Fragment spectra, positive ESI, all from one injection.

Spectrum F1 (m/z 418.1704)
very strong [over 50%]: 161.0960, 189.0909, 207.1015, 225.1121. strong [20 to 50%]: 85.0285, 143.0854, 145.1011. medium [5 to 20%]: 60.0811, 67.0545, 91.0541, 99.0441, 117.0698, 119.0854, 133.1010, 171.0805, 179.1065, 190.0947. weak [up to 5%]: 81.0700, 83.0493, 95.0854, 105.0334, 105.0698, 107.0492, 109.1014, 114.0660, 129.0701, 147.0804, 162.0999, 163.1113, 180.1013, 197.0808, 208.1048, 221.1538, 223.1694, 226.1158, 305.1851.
The ion is C18H28NO10+. (p = 0.99). Retention 3.2 min.
Fragment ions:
225.1121: C12H17O4+
207.1015: C12H15O3+
189.0909: C12H13O2+
180.1013: C10H14NO2+
179.1065: C11H15O2+
171.0805: C12H11O+
161.0960: C11H13O+
145.1011: C11H13+
143.0854: C11H11+
133.1010: C10H13+
119.0854: C9H11+
117.0698: C9H9+
105.0334: C7H5O+
99.0441: C5H7O2+
91.0541: C7H7+
85.0285: C4H5O2+
83.0493: C5H7O+
67.0545: C5H7+

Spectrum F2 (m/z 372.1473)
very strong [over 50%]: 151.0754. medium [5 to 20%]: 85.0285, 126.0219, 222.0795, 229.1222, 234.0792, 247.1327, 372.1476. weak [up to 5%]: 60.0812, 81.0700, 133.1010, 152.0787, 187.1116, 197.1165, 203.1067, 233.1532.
C17H26NO6S+; most likely C17H25NO6S as [M+H]+. No structure assigned. Likely class: Benzopyrans. (p = 0.96). Retention 3.3 min.
Fragment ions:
372.1476: C17H26NO6S+ precursor
247.1327: C15H19O3+
234.0792: C9H16NO4S+
229.1222: C15H17O2+
222.0795: C8H16NO4S+
151.0754: C9H11O2+
126.0219: C2H8NO3S+
85.0285: C4H5O2+
Candidates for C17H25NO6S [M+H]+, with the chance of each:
Cc1c(O)cc2c(c1C)OC(C)(CCC(=O)NCCS(=O)(=O)O)CC2 (in silico) (0.20)
none of these (0.80)

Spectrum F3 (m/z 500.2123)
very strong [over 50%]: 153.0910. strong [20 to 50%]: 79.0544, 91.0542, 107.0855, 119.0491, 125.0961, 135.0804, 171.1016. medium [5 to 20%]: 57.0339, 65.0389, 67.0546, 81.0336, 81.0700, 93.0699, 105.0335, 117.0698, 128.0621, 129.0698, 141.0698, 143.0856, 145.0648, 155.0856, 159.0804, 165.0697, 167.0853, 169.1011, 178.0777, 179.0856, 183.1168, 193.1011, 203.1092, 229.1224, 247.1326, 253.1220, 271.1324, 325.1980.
C23H34NO11+; most likely C23H30O11 as [M+NH4]+. No structure assigned. (p = 0.96). Retention 3.3 min.
Fragment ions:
271.1324: C17H19O3+
253.1220: C17H17O2+
247.1326: C15H19O3+
229.1224: C15H17O2+
193.1011: C15H13+
183.1168: C14H15+
179.0856: C14H11+
178.0777: C14H10+•
171.1016: C9H15O3+
169.1011: C13H13+
167.0853: C13H11+
165.0697: C13H9+
159.0804: C11H11O+
155.0856: C12H11+
153.0910: C9H13O2+
145.0648: C10H9O+
143.0856: C11H11+
141.0698: C11H9+
135.0804: C9H11O+
129.0698: C10H9+
125.0961: C8H13O+
119.0491: C8H7O+
117.0698: C9H9+
107.0855: C8H11+
105.0335: C7H5O+
93.0699: C7H9+
91.0542: C7H7+
81.0700: C6H9+
81.0336: C5H5O+
79.0544: C6H7+
67.0546: C5H7+
65.0389: C5H5+
57.0339: C3H5O+

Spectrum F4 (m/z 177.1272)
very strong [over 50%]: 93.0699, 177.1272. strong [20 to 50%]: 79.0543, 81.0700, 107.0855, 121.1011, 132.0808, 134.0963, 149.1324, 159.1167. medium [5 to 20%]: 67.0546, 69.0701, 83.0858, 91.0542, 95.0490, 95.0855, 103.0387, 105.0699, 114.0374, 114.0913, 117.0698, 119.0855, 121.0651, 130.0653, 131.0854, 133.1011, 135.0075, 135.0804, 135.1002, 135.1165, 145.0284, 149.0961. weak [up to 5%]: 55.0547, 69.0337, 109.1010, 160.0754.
The ion is C12H17O+. (p = 1.00). Retention 3.3 min.
Fragment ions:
177.1272: C12H17O+ precursor
159.1167: C12H15+
149.1324: C11H17+
149.0961: C10H13O+
135.1165: C10H15+
135.0804: C9H11O+
133.1011: C10H13+
131.0854: C10H11+
121.1011: C9H13+
121.0651: C8H9O+
119.0855: C9H11+
117.0698: C9H9+
109.1010: C8H13+
107.0855: C8H11+
105.0699: C8H9+
95.0855: C7H11+
95.0490: C6H7O+
93.0699: C7H9+
91.0542: C7H7+
83.0858: C6H11+
81.0700: C6H9+
79.0543: C6H7+
69.0701: C5H9+
69.0337: C4H5O+
67.0546: C5H7+
55.0547: C4H7+

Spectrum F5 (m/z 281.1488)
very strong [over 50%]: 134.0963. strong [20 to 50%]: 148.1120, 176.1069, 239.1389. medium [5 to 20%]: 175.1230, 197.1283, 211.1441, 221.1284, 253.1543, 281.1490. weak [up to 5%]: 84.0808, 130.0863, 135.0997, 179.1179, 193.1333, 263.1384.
The ion is C14H21N2O4+. Likely class: Carboxylic acids and derivatives. (p = 0.98). Retention 3.3 min.
Fragment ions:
281.1490: C14H21N2O4+ precursor
253.1543: C13H21N2O3+
239.1389: C12H19N2O3+
221.1284: C12H17N2O2+
211.1441: C11H19N2O2+
197.1283: C10H17N2O2+
193.1333: C11H17N2O+
176.1069: C11H14NO+
175.1230: C11H15N2+
148.1120: C10H14N+
134.0963: C9H12N+

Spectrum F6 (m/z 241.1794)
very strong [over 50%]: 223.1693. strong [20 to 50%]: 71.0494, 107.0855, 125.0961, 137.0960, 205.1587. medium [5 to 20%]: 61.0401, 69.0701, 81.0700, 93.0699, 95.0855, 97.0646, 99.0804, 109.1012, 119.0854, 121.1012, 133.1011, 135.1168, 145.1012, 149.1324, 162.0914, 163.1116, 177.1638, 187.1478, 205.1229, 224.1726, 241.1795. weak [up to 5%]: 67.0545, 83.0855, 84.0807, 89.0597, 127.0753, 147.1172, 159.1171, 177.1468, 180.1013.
Level 3: related to FA 18:2;O, with -C4H8 (-56.0626 Da). So [M+H]+ of C14H24O3. The link is tentative. Retention 3.3 min.
Fragment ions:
241.1795: C14H25O3+ precursor
223.1693: C14H23O2+
205.1587: C14H21O+
187.1478: C14H19+
177.1638: C13H21+
163.1116: C11H15O+
159.1171: C12H15+
149.1324: C11H17+
147.1172: C11H15+
145.1012: C11H13+
135.1168: C10H15+
125.0961: C8H13O+
121.1012: C9H13+
119.0854: C9H11+
109.1012: C8H13+
107.0855: C8H11+
99.0804: C6H11O+
97.0646: C6H9O+
95.0855: C7H11+
93.0699: C7H9+
83.0855: C6H11+
81.0700: C6H9+
71.0494: C4H7O+
67.0545: C5H7+

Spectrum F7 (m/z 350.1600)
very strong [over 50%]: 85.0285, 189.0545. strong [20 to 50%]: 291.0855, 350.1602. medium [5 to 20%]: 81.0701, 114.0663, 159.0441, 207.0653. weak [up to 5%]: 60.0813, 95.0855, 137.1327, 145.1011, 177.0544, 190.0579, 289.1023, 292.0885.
The ion is C18H24NO6+. (p = 0.92). Retention 3.4 min.
Fragment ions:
350.1602: C18H24NO6+ precursor
291.0855: C15H15O6+
207.0653: C11H11O4+
189.0545: C11H9O3+
159.0441: C10H7O2+
85.0285: C4H5O2+
81.0701: C6H9+

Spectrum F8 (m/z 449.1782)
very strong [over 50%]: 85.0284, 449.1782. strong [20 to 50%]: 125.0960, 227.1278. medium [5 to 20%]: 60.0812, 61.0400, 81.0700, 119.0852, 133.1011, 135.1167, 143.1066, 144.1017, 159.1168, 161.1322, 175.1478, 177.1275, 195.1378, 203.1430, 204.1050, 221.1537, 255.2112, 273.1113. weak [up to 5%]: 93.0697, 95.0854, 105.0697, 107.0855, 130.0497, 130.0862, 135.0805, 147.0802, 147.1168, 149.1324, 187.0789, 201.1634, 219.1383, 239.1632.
C21H30NaO9+; most likely C21H30O9 as [M+Na]+. No structure assigned. This ion alone may not settle the call. (p = 0.92). Retention 3.4 min.
Fragment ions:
449.1782: C21H30NaO9+ precursor
273.1113: C16H17O4+
239.1632: C14H23O3+
227.1278: C12H19O4+
221.1537: C14H21O2+
219.1383: C14H19O2+
203.1430: C14H19O+
201.1634: C15H21+
195.1378: C12H19O2+
177.1275: C12H17O+
175.1478: C13H19+
161.1322: C12H17+
159.1168: C12H15+
149.1324: C11H17+
147.1168: C11H15+
143.1066: C8H15O2+
135.1167: C10H15+
135.0805: C9H11O+
133.1011: C10H13+
125.0960: C8H13O+
119.0852: C9H11+
105.0697: C8H9+
95.0854: C7H11+
93.0697: C7H9+
85.0284: C4H5O2+
81.0700: C6H9+

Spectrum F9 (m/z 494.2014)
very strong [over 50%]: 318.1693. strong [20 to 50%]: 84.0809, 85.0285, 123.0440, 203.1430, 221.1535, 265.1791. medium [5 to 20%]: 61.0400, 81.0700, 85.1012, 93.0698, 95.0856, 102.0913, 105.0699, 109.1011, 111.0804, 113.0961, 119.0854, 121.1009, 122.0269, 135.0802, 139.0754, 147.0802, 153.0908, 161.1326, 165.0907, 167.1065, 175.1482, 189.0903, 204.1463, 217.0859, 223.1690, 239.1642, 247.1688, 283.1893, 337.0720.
The ion is C24H32NO10+. (p = 0.96). Retention 3.4 min.
Fragment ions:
318.1693: C18H24NO4+
283.1893: C16H27O4+
265.1791: C16H25O3+
247.1688: C16H23O2+
239.1642: C14H23O3+
223.1690: C14H23O2+
221.1535: C14H21O2+
217.0859: C13H13O3+
203.1430: C14H19O+
189.0903: C12H13O2+
175.1482: C13H19+
167.1065: C10H15O2+
165.0907: C10H13O2+
161.1326: C12H17+
153.0908: C9H13O2+
147.0802: C10H11O+
139.0754: C8H11O2+
135.0802: C9H11O+
123.0440: C7H7O2+
121.1009: C9H13+
119.0854: C9H11+
113.0961: C7H13O+
111.0804: C7H11O+
109.1011: C8H13+
105.0699: C8H9+
102.0913: C5H12NO+
95.0856: C7H11+
93.0698: C7H9+
85.1012: C6H13+
85.0285: C4H5O2+
84.0809: C5H10N+
81.0700: C6H9+

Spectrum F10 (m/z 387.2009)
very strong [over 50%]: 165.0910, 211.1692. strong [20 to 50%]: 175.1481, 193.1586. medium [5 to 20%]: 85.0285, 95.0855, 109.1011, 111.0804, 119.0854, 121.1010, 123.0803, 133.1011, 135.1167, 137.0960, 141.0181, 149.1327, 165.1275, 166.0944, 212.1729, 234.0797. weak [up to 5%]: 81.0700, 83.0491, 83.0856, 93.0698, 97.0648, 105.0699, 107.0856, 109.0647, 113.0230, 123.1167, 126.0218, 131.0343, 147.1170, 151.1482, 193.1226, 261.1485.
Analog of 2-Cyclohexen-1-one, 3-[3-(beta-D-glucopyranosyloxy)butyl]-2,4,4-trimethyl- (CC(CC=C1C(C)C(=O)CCC1(C)C)OC1OC(CO)C(O)C(O)C1O); mass difference +13.9793, +O -H2. Formula C19H30O8, [M+H]+. Reads as CH2 oxidized to a carbonyl. The link is tentative. Retention 3.4 min.
Fragment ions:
211.1692: C13H23O2+
193.1586: C13H21O+
175.1481: C13H19+
165.1275: C11H17O+
165.0910: C10H13O2+
151.1482: C11H19+
149.1327: C11H17+
147.1170: C11H15+
141.0181: C6H5O4+
137.0960: C9H13O+
135.1167: C10H15+
133.1011: C10H13+
123.1167: C9H15+
123.0803: C8H11O+
121.1010: C9H13+
119.0854: C9H11+
111.0804: C7H11O+
109.1011: C8H13+
109.0647: C7H9O+
107.0856: C8H11+
105.0699: C8H9+
97.0648: C6H9O+
95.0855: C7H11+
93.0698: C7H9+
85.0285: C4H5O2+
83.0856: C6H11+
81.0700: C6H9+

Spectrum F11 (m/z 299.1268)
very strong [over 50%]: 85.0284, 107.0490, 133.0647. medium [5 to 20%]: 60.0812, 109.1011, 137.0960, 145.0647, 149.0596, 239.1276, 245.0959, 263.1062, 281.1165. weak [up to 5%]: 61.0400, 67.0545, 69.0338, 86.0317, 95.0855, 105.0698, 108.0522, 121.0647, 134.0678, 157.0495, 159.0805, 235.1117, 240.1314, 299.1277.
Formula C18H18O4, ion [M+H]+. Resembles Enterolactone (O=C1OCC(Cc2cccc(O)c2)C1Cc1cccc(O)c1) but not peak for peak; possibly an isomer. (Lignans, neolignans and related compounds > Furanoid lignans). Retention 3.5 min.
Fragment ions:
299.1277: C18H19O4+ precursor
281.1165: C18H17O3+
263.1062: C18H15O2+
245.0959: C18H13O+
235.1117: C17H15O+
159.0805: C11H11O+
149.0596: C9H9O2+
145.0647: C10H9O+
133.0647: C9H9O+
121.0647: C8H9O+
107.0490: C7H7O+
105.0698: C8H9+

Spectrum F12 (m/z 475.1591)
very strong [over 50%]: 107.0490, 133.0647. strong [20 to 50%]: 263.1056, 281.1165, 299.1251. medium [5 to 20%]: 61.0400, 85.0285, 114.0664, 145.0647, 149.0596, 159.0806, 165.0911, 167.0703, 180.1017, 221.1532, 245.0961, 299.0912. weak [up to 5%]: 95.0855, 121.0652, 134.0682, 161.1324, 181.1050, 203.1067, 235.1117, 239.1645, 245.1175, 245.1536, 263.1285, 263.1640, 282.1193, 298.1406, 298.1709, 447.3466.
C24H27O10+; most likely C24H26O10 as [M+H]+. No structure assigned. (p = 0.94). Retention 3.5 min.
Fragment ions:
299.0912: C17H15O5+
281.1165: C18H17O3+
263.1056: C18H15O2+
245.0961: C18H13O+
221.1532: C14H21O2+
203.1067: C13H15O2+
167.0703: C9H11O3+
165.0911: C10H13O2+
159.0806: C11H11O+
149.0596: C9H9O2+
145.0647: C10H9O+
133.0647: C9H9O+
121.0652: C8H9O+
107.0490: C7H7O+
85.0285: C4H5O2+
Candidates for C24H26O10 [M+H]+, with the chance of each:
Enterolactone 3''-glucuronide, O=C1OCC(Cc2cccc(OC3OC(C(=O)O)C(O)C(O)C3O)c2)C1Cc1cccc(O)c1 (0.13)
Enterolactone 3'-glucuronide, O=C1OCC(Cc2cccc(O)c2)C1Cc1cccc(OC2OC(C(=O)O)C(O)C(O)C2O)c1 (0.10)
none of these (0.77)

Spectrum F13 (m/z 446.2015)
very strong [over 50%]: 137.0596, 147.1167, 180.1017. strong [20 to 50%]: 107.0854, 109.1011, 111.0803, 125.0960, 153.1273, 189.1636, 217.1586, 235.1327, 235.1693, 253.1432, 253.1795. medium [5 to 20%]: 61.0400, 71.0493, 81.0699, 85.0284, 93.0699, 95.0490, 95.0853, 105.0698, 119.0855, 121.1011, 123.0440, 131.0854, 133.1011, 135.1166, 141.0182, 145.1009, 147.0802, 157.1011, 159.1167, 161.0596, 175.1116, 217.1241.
Best ion formula, uncertain: C20H32NO10+. (p = 0.81). Retention 3.5 min.
Fragment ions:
253.1795: C15H25O3+
253.1432: C14H21O4+
235.1693: C15H23O2+
235.1327: C14H19O3+
217.1586: C15H21O+
189.1636: C14H21+
180.1017: C10H14NO2+
175.1116: C12H15O+
161.0596: C10H9O2+
159.1167: C12H15+
157.1011: C12H13+
153.1273: C10H17O+
147.1167: C11H15+
147.0802: C10H11O+
145.1009: C11H13+
141.0182: C6H5O4+
137.0596: C8H9O2+
135.1166: C10H15+
133.1011: C10H13+
131.0854: C10H11+
125.0960: C8H13O+
123.0440: C7H7O2+
121.1011: C9H13+
119.0855: C9H11+
111.0803: C7H11O+
109.1011: C8H13+
107.0854: C8H11+
105.0698: C8H9+
95.0853: C7H11+
95.0490: C6H7O+
93.0699: C7H9+
85.0284: C4H5O2+
81.0699: C6H9+
71.0493: C4H7O+

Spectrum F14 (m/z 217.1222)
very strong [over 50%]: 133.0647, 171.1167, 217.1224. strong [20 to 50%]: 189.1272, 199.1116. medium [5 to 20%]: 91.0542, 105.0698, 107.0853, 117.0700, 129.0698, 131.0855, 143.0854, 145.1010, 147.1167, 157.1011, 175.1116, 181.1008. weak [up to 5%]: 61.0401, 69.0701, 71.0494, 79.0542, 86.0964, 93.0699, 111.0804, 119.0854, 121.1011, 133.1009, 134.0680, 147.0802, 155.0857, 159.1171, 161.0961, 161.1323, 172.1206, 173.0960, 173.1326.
The ion is C14H17O2+. (p = 1.00). Retention 3.6 min.
Fragment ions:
217.1224: C14H17O2+ precursor
199.1116: C14H15O+
189.1272: C13H17O+
181.1008: C14H13+
175.1116: C12H15O+
173.1326: C13H17+
173.0960: C12H13O+
171.1167: C13H15+
161.1323: C12H17+
161.0961: C11H13O+
159.1171: C12H15+
157.1011: C12H13+
155.0857: C12H11+
147.1167: C11H15+
147.0802: C10H11O+
145.1010: C11H13+
143.0854: C11H11+
133.1009: C10H13+
133.0647: C9H9O+
131.0855: C10H11+
129.0698: C10H9+
121.1011: C9H13+
119.0854: C9H11+
117.0700: C9H9+
111.0804: C7H11O+
107.0853: C8H11+
105.0698: C8H9+
93.0699: C7H9+
91.0542: C7H7+
79.0542: C6H7+
71.0494: C4H7O+
69.0701: C5H9+

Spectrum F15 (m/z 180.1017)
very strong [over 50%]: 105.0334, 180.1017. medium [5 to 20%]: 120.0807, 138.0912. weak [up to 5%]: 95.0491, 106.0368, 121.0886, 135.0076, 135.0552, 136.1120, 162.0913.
The ion is C10H14NO2+. (p = 1.00) Co-elutes with F13, which gives this ion as a fragment: possibly formed in the source. Retention 3.6 min.
Fragment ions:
180.1017: C10H14NO2+ precursor
138.0912: C8H12NO+
120.0807: C8H10N+
105.0334: C7H5O+

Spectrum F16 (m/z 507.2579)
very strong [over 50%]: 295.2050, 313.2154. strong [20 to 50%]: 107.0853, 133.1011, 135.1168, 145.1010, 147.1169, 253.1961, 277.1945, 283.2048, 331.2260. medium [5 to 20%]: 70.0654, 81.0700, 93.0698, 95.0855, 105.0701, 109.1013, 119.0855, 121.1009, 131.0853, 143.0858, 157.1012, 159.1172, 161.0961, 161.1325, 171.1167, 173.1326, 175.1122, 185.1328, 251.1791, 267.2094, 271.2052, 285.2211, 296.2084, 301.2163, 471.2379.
Precursor ion composition C27H39O9+; no structure assigned. Retention 3.6 min.
Fragment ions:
471.2379: C27H35O7+
331.2260: C21H31O3+
313.2154: C21H29O2+
301.2163: C20H29O2+
295.2050: C21H27O+
285.2211: C20H29O+
283.2048: C20H27O+
277.1945: C21H25+
271.2052: C19H27O+
251.1791: C19H23+
185.1328: C14H17+
175.1122: C12H15O+
173.1326: C13H17+
171.1167: C13H15+
161.1325: C12H17+
161.0961: C11H13O+
159.1172: C12H15+
157.1012: C12H13+
147.1169: C11H15+
145.1010: C11H13+
143.0858: C11H11+
135.1168: C10H15+
133.1011: C10H13+
131.0853: C10H11+
121.1009: C9H13+
119.0855: C9H11+
109.1013: C8H13+
107.0853: C8H11+
105.0701: C8H9+
95.0855: C7H11+
93.0698: C7H9+
81.0700: C6H9+

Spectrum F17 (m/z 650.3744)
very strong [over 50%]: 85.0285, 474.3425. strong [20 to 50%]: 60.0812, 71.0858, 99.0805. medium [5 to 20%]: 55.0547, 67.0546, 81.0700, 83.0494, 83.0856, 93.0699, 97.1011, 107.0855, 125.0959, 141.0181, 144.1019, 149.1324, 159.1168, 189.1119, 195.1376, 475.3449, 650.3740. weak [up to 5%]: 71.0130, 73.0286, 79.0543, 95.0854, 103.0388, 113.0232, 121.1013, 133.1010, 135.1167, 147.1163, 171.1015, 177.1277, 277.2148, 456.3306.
C31H56NO13+; most likely C31H55NO13 as [M+H]+. No structure assigned. (p = 0.93). Retention 3.6 min.
Fragment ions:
650.3740: C31H56NO13+ precursor
474.3425: C25H48NO7+
195.1376: C12H19O2+
189.1119: C9H17O4+
171.1015: C9H15O3+
159.1168: C12H15+
149.1324: C11H17+
144.1019: C7H14NO2+
141.0181: C6H5O4+
135.1167: C10H15+
125.0959: C8H13O+
121.1013: C9H13+
113.0232: C5H5O3+
107.0855: C8H11+
99.0805: C6H11O+
97.1011: C7H13+
95.0854: C7H11+
93.0699: C7H9+
85.0285: C4H5O2+
83.0856: C6H11+
83.0494: C5H7O+
81.0700: C6H9+
71.0858: C5H11+
67.0546: C5H7+
60.0812: C3H10N+
55.0547: C4H7+

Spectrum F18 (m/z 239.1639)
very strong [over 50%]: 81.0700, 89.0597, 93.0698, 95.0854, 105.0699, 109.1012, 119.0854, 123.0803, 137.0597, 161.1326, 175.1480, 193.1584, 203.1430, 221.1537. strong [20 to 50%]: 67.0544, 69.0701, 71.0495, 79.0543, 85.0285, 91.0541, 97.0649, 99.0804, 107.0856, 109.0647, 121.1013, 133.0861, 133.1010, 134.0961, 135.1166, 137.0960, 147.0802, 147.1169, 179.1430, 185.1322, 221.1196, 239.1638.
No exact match. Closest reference: 5-hydroxyculmorin, CC1(C)C(O)CCC2(C)C3C(O)CC2(C)C(O)C31 ([M+H-H2O]+ 237.1849), shifted by +1.9793 (+O -CH2). Ion formula C14H23O3+. The formula is firmer than the structure. Retention 3.6 min.
Fragment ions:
239.1638: C14H23O3+ precursor
221.1537: C14H21O2+
203.1430: C14H19O+
193.1584: C13H21O+
179.1430: C12H19O+
175.1480: C13H19+
161.1326: C12H17+
147.1169: C11H15+
137.0960: C9H13O+
137.0597: C8H9O2+
135.1166: C10H15+
133.1010: C10H13+
123.0803: C8H11O+
121.1013: C9H13+
119.0854: C9H11+
109.1012: C8H13+
109.0647: C7H9O+
107.0856: C8H11+
105.0699: C8H9+
99.0804: C6H11O+
97.0649: C6H9O+
95.0854: C7H11+
93.0698: C7H9+
91.0541: C7H7+
81.0700: C6H9+
79.0543: C6H7+
71.0495: C4H7O+
69.0701: C5H9+
67.0544: C5H7+

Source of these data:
Organism or sample type: Homo sapiens
Instrument: Q Exactive
Preparation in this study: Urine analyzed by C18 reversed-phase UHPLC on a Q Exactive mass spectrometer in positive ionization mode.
Material: urine
Clinical group: healthy
Method: C18 RP-UHPLC positive mode, Q Exactive
Title: SEED Grants - - Urine
Accession: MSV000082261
